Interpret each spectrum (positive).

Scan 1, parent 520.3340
strong (>30%): 89.060 [C4H9O2+] 133.086 [C6H13O3+] 177.113 [C8H17O4+]
medium (5-30%): 76.882 87.044 [C4H7O2+] 132.939 230.172 268.282 386.095 391.407 408.913 503.309
Annotation?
Formula C22H46O12, ion [M+NH4]+. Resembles undecaethylene glycol (OCCOCCOCCOCCOCCOCCOCCOCCOCCOCCOCCO) but not peak for peak; possibly an isomer. Belongs to Organooxygen compounds. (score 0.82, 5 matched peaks).

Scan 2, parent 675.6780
strong (>30%): 321.315 [C22H41O+] 338.342 [C22H44NO+]
medium (5-30%): 97.101 [C7H13+] 112.840 173.155 193.051 221.772 303.305 [C22H39+] 549.969 585.602
weak (<5%): 83.085 [C6H11+]
Which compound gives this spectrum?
Composition C44H87N2O2+; not identified further. Confidence 0.98.

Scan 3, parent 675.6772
strong (>30%): 338.342 [C22H44NO+]
medium (5-30%): 59.050 [C3H7O+] 81.070 [C6H9+] 83.086 [C6H11+] 85.947 97.101 [C7H13+] 111.117 [C8H15+] 163.845 303.306 [C22H39+] 321.315 [C22H41O+] 344.957 472.354 546.337 603.460
weak (<5%): 65.961 123.117 [C9H15+] 154.867
Which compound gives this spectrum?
Composition C44H87N2O2+; not identified further. Confidence 0.98.

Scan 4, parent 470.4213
strong (>30%): 270.243 [C16H32NO2+]
medium (5-30%): 288.253 [C16H34NO3+ loss of C12H22O]
weak (<5%): 75.109 88.076 106.086 197.137 227.201 251.738 380.894 384.149
What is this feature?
Composition C28H56NO4+; not identified further. Class: Fatty Acyls. Confidence 1.00.

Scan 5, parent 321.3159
strong (>30%): 97.101 [C7H13+] 321.316 [C22H41O+ (precursor)]
medium (5-30%): 57.070 [C4H9+] 81.070 [C6H9+] 83.086 [C6H11+] 95.086 [C7H11+] 109.101 [C8H13+] 111.117 [C8H15+] 135.117 [C10H15+ loss of C12H26O] 303.305 [C22H39+ loss of H2O]
weak (<5%): 115.039 226.258 266.861
Annotation?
Composition C22H41O+; not identified further. Confidence 0.99.

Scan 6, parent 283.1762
strong (>30%): 89.060 [C4H9O2+ loss of C8H18O5] 133.086 [C6H13O3+ loss of C6H14O4]
medium (5-30%): 177.112 [C8H17O4+ loss of C4H10O3] 283.175 [C12H27O7+ (precursor)]
weak (<5%): 177.089 195.124 [C8H19O5+ loss of C4H8O2] 239.149 [C10H23O6+ loss of C2H4O]
What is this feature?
Neutral formula C12H26O7 ([M+H]+); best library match Hexaethylene glycol, SMILES OCCOCCOCCOCCOCCOCCO. Belongs to Organic oxygen compounds / Organooxygen compounds. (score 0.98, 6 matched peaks).

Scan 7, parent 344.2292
strong (>30%): 89.060 [C4H9O2+] 133.086 [C6H13O3+] 177.112 [C8H17O4+ loss of C6H17NO4] 327.202 [C14H31O8+ loss of NH3]
medium (5-30%): 239.150 [C10H23O6+ loss of C4H11NO2] 283.176 [C12H27O7+ loss of C2H7NO]
weak (<5%): 221.139
What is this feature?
C14H30O8, seen as [M+NH4]+; assigned to heptaethylene glycol, OCCOCCOCCOCCOCCOCCOCCO. Class: Organooxygen compounds. Confidence 0.96.
Ranked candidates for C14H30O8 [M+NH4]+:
heptaethylene glycol, OCCOCCOCCOCCOCCOCCOCCO: 0.96
not listed: 0.04

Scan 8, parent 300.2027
strong (>30%): 89.060 [C4H9O2+] 133.086 [C6H13O3+ loss of C6H17NO4] 177.112 283.175 [C12H27O7+ loss of NH3]
medium (5-30%): 195.123 [C8H19O5+ loss of C4H11NO2] 239.149 [C10H23O6+ loss of C2H7NO]
weak (<5%): 159.083 221.139
Identity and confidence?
C12H26O7, seen as [M+NH4]+; assigned to Hexaethylene glycol, OCCOCCOCCOCCOCCOCCO. Class: Organooxygen compounds. Confidence 0.95.
Ranked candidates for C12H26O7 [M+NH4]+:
Hexaethylene glycol, OCCOCCOCCOCCOCCOCCO: 0.95
not listed: 0.05

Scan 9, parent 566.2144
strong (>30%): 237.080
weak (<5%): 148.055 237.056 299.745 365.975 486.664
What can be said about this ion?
Unassigned.

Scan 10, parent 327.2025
strong (>30%): 89.060 [C4H9O2+] 133.086 [C6H13O3+ loss of C8H18O5]
medium (5-30%): 177.112 [C8H17O4+ loss of C6H14O4] 327.201 [C14H31O8+ (precursor)]
weak (<5%): 87.044 98.984 239.149 283.175
What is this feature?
Composition C14H31O8+; not identified further. Class: Organooxygen compounds. Confidence 1.00.

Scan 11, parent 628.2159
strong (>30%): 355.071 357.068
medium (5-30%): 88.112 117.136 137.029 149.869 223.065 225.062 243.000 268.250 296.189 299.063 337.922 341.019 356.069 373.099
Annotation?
No confident match or formula.

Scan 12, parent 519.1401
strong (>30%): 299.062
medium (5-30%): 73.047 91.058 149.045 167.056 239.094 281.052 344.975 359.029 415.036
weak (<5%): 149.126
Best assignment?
No confident match or formula.

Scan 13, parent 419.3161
strong (>30%): 57.070 [C4H9+] 71.086 [C5H11+] 85.101 [C6H13+] 149.024 [C8H5O3+]
weak (<5%): 127.148 [C9H19+] 167.034 [C8H7O4+]
Identity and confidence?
Level 4: C26H42O4 | [M+H]+.

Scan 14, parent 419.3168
strong (>30%): 57.070 [C4H9+] 71.086 [C5H11+] 85.101 [C6H13+] 149.024 [C8H5O3+]
weak (<5%): 127.148 167.033
Annotation?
Best formula C26H42O4 as [M+H]+; not identified further.

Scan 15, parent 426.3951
strong (>30%): 166.123 [C10H16NO+] 184.133 [C10H18NO2+] 408.385 [C26H50NO2+ loss of H2O]
medium (5-30%): 57.070 [C4H9+] 71.086 [C5H11+] 138.128 [C9H16N+] 340.243
weak (<5%): 112.913
Which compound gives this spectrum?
Ion C26H52NO3+, likely [M+H]+ of C26H51NO3; structure open. Class: Fatty Acyls. Confidence 0.92.
Ranked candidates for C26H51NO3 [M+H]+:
CCCCCCCCCCCCCCCCNC(=O)CCCCCCCCC(=O)O (in silico): 0.20
not listed: 0.80

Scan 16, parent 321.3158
strong (>30%): 321.315 [C22H41O+ (precursor)]
medium (5-30%): 63.012 81.070 [C6H9+] 83.086 [C6H11+] 95.086 [C7H11+] 97.101 [C7H13+] 111.117 [C8H15+] 123.117 [C9H15+ loss of C13H26O] 125.133 [C9H17+ loss of C13H24O] 135.117 [C10H15+ loss of C12H26O] 137.134 [C10H17+ loss of C12H24O] 297.265 303.305 [C22H39+ loss of H2O]
weak (<5%): 55.027 69.070 [C5H9+] 147.036
Which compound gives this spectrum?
Composition C22H41O+; not identified further. Class: Fatty Acyls. Confidence 1.00.

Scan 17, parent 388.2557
strong (>30%): 89.060 [C4H9O2+] 133.086 [C6H13O3+] 177.112 [C8H17O4+] 371.228 [C16H35O9+ loss of NH3]
medium (5-30%): 221.138 327.202 [C14H31O8+ loss of C2H7NO]
weak (<5%): 87.044 131.071 175.097 239.149 265.166 283.176 [C12H27O7+ loss of C4H11NO2]
Best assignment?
C16H34O9, seen as [M+NH4]+; assigned to Octaethylene glycol, OCCOCCOCCOCCOCCOCCOCCOCCO. Class: Organooxygen compounds. Confidence 0.91.
Ranked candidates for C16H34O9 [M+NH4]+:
Octaethylene glycol, OCCOCCOCCOCCOCCOCCOCCOCCO: 0.91
not listed: 0.09

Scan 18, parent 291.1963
strong (>30%): 249.185 [C16H25O2+ loss of C2H2O] 291.196 [C18H27O3+ (precursor)]
weak (<5%): 268.890
Identity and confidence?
Composition C18H27O3+; not identified further. Confidence 0.92.
Ranked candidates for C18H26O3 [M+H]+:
COc1cc(C)c(OC(C)=O)c2c1C(C)CCC2C(C)C: 0.12
not listed: 0.88

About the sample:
Organism or sample type: Homo sapiens
Acquired on: Thermo Q Exactive Orbitrap
Study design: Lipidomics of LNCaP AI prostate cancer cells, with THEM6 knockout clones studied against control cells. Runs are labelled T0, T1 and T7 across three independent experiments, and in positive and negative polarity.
Method: positive polarity, reversed-phase C18
Material: LNCaP AI cells
Extract: butanol-methanol (1:1)
Run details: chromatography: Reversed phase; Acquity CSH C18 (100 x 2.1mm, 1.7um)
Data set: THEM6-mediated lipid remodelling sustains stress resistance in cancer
